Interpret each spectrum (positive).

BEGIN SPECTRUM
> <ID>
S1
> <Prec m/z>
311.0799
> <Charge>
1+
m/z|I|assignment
92.049|37.4|C6H6N+
108.045|100.0|C6H6NO+
109.040|6.2|
110.036|4.3|
110.074|4.4|
140.041|7.7|
141.052|12.9|C5H7N3O2+•
144.053|4.2|
154.060|16.5|C6H8N3O2+
155.071|6.0|C8H11O3+
156.010|13.5|C6H6NO2S+
156.076|91.4|C6H10N3O2+
157.078|12.9|
172.066|5.0|
173.058|28.6|C9H7N3O+•
201.076|4.0|C10H9N4O+
230.076|9.6|
245.107|7.4|
END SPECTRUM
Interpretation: Tentative: Sulfadimethoxine (C12H14N4O4S, [M+H]+), COc1cc(NS(=O)(=O)c2ccc(N)cc2)nc(OC)n1, or a close isomer. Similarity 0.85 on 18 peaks. Retention 4.3 min.

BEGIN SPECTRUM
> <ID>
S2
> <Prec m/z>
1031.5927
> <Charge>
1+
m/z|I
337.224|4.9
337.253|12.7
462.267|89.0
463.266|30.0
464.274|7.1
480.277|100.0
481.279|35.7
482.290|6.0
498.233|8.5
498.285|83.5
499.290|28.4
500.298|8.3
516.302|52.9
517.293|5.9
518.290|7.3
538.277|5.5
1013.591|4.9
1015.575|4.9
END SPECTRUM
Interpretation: Ion formula probably C52H91N2O14S2+. Retention 4.7 min.

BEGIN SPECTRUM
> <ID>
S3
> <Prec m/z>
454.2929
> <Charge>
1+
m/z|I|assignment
98.983|11.5|H4O4P+
109.102|4.7|C8H13+
156.012|5.4|
165.068|4.6|C6H14O3P+
173.018|6.9|
187.082|5.5|
217.065|4.8|
221.223|5.3|
228.973|4.7|
257.251|5.3|
282.281|25.7|
310.992|4.7|
313.237|6.1|C18H33O4+
313.275|100.0|
314.273|22.7|
333.174|4.8|
339.213|4.7|
352.189|5.5|C15H31NO6P+
END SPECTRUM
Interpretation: Lipid: LPE 16:0 (C21H44NO7P, [M+H]+). Retention 6.6 min.

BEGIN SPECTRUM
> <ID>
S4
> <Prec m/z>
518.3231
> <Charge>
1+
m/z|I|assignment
85.900|5.7|
104.105|23.7|
105.110|5.7|
124.998|15.8|
146.096|5.7|C10H12N+
146.980|35.9|
159.113|6.4|
171.117|6.5|C13H15+
184.071|100.0|
185.079|5.3|C7H14NaO4+
232.043|5.5|
245.951|5.1|
250.049|8.1|
313.271|15.5|C19H37O3+
459.240|11.3|
END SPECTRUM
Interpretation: Ion formula C24H50NNaO7P+; adduct and structure open. Class: Glycerophospholipids. Retention 6.6 min.

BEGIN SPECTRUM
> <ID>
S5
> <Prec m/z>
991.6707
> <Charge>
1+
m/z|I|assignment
104.105|6.5|C5H14NO+
184.071|6.2|C5H15NO4P+
478.326|4.1|
496.340|100.0|
497.342|26.3|
498.345|4.1|
599.437|2.4|
991.671|20.0|C48H101N2O14P2+ precursor
END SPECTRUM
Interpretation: Ion formula C48H101N2O14P2+; adduct and structure open. Class: Glycerophospholipids. Retention 6.7 min.

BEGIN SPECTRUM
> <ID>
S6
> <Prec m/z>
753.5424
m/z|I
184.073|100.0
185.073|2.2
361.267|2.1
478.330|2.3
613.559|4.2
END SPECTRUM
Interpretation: Not annotated. Retention 7.9 min.

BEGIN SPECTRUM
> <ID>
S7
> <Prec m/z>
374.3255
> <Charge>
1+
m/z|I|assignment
79.057|12.4|
81.070|31.1|C6H9+
91.052|11.6|
93.070|29.2|C7H9+
95.085|67.1|C7H11+
97.101|18.8|C7H13+
107.085|30.1|C8H11+
109.102|50.7|C8H13+
121.101|80.0|C9H13+
122.105|10.3|
133.099|12.1|
135.116|100.0|C10H15+
149.135|14.8|
163.148|13.2|C12H19+
247.241|26.4|C18H31+
265.254|28.2|
339.240|9.9|
339.294|17.9|
END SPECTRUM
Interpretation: Level 3: C21H40O4 | [M+NH4]+ | MG 18:1 or isomer. Retention 8.3 min.

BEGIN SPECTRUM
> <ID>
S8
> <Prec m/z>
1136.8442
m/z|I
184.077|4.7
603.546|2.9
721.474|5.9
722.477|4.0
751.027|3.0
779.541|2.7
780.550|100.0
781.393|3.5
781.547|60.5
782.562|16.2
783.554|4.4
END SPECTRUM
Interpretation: Not annotated. Retention 8.3 min.

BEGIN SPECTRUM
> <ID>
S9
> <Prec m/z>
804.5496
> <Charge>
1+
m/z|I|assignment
86.097|6.9|C5H12N+
146.981|26.8|
147.986|2.7|
184.073|100.0|C5H15NO4P+
284.003|2.2|
313.271|2.4|
489.239|2.7|
599.516|4.4|
621.487|18.0|
622.488|12.8|
623.492|5.6|
745.482|11.4|C43H70O8P+ loss of C3H9N
746.490|6.1|
804.551|15.0|C46H79NO8P+ precursor
END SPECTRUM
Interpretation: Lipid PC 38:7 (C46H78NO8P, [M+H]+); chains and positions are not fixed. Retention 8.5 min.

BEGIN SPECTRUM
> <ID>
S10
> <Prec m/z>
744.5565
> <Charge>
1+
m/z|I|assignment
109.098|4.2|
124.997|3.5|
134.110|3.6|
139.111|4.0|
149.134|3.3|
163.143|3.5|
184.071|100.0|C5H15NO4P+
185.079|4.1|C9H13O4+
216.135|3.4|
240.252|3.3|
263.231|3.2|
339.294|4.6|
536.501|3.6|
601.519|13.6|C39H69O4+
602.518|10.9|
603.533|18.5|C39H71O4+
604.533|6.2|
END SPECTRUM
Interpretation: Ion formula C41H79NO8P+; adduct and structure open. Retention 9.1 min.

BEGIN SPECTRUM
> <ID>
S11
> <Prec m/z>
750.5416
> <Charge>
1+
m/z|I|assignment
93.064|5.2|
96.074|5.7|
109.101|11.6|C8H13+
131.084|7.1|
143.089|5.7|
184.073|100.0|C5H15NO4P+
185.075|16.4|
223.137|6.0|
270.232|4.9|
330.273|5.2|
361.277|15.1|
364.260|5.5|
385.271|7.3|
387.298|5.3|C22H44O3P+
388.298|7.8|
END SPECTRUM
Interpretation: Ion formula probably C43H77NO7P+. Retention 9.1 min.

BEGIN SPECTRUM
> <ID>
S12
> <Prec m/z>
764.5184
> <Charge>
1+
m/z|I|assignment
95.086|6.1|C7H11+
133.098|4.4|
137.134|4.1|
149.134|3.4|
184.074|100.0|
185.076|13.9|
186.077|8.1|
203.176|10.4|
330.278|7.0|C22H36NO+
337.275|9.3|
341.305|45.1|C21H41O3+
361.273|7.2|C23H37O3+
623.500|5.4|C41H67O4+
624.512|6.4|C37H71NO4P+
625.526|7.2|
627.422|3.5|
627.534|80.7|C41H71O4+
628.541|4.5|
END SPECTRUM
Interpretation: Ion formula C43H75NO8P+; adduct and structure open. Class: Glycerophospholipids. Retention 9.5 min.

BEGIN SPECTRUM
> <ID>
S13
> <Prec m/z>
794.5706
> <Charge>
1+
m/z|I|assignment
93.069|6.4|C7H9+
119.086|5.5|
153.120|4.9|
155.007|6.6|
163.992|9.0|
164.005|9.8|
184.072|100.0|C5H15NO4P+
185.076|11.5|
185.987|6.2|
354.279|5.5|C24H36NO+
613.508|4.7|
649.482|5.8|
651.535|10.7|C43H71O4+
653.548|6.7|C43H73O4+
655.553|18.5|
790.492|4.7|
791.540|5.9|
END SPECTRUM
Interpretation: Ion formula C45H81NO8P+; adduct and structure open. Class: Glycerophospholipids. Retention 9.7 min.

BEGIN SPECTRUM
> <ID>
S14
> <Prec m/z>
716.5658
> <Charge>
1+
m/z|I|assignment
184.072|7.8|
252.265|25.8|
264.227|6.3|
264.267|100.0|C18H34N+
265.267|21.0|
272.258|8.6|C16H34NO2+
282.280|18.1|C18H36NO+
506.494|8.9|C33H64NO2+
518.492|15.2|C34H64NO2+
519.495|8.8|
520.502|4.0|
536.500|11.4|C34H66NO3+
537.510|8.5|
573.488|3.7|
575.499|4.3|
577.526|6.6|
698.549|5.2|
699.560|6.1|
END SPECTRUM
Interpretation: C40H77NO9, [M+H]+: HexCer 34:1;O3 or an isomer (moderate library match). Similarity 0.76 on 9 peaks. Retention 10.3 min.

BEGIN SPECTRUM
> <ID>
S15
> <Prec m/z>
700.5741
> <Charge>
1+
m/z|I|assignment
252.244|3.9|
252.270|11.3|
256.249|5.4|
264.267|100.0|C18H34N+
265.271|26.3|
282.279|16.7|C18H36NO+
283.279|4.3|
302.158|3.5|
353.249|3.9|
502.493|3.6|
520.510|7.7|C34H66NO2+
521.520|4.7|
682.558|12.4|C40H76NO7+ loss of H2O
683.570|4.9|
END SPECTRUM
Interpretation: Fragments are those of a hexosylceramide. Mass fits HexCer 18:1;O2/16:0, C40H77NO8, as [M+H]+. Retention 10.6 min.

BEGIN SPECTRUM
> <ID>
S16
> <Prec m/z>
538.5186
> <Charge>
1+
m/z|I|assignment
252.266|16.7|C17H34N+
253.271|4.5|
264.268|100.0|C18H34N+
264.308|3.1|
265.271|13.5|
282.280|20.4|C18H36NO+
283.271|4.3|
299.062|2.7|
END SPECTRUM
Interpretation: Cer 18:1;O2/16:0, C34H67NO3, [M+H]+; ceramide by its class-specific fragments. Retention 12.0 min.

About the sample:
Species: Mus musculus
Mass spectrometer: maXis
This injection: treatment: vehicle gavage; method: C18 reverse phase, ESI positive, maXis Impact HD; health: healthy; extract: methanol-water (7:3); material: gall bladder; background: antibiotic treated (ampicillin, vancomycin, neomycin, metronidazole)
Study: Antibiotic Mice All Tissue
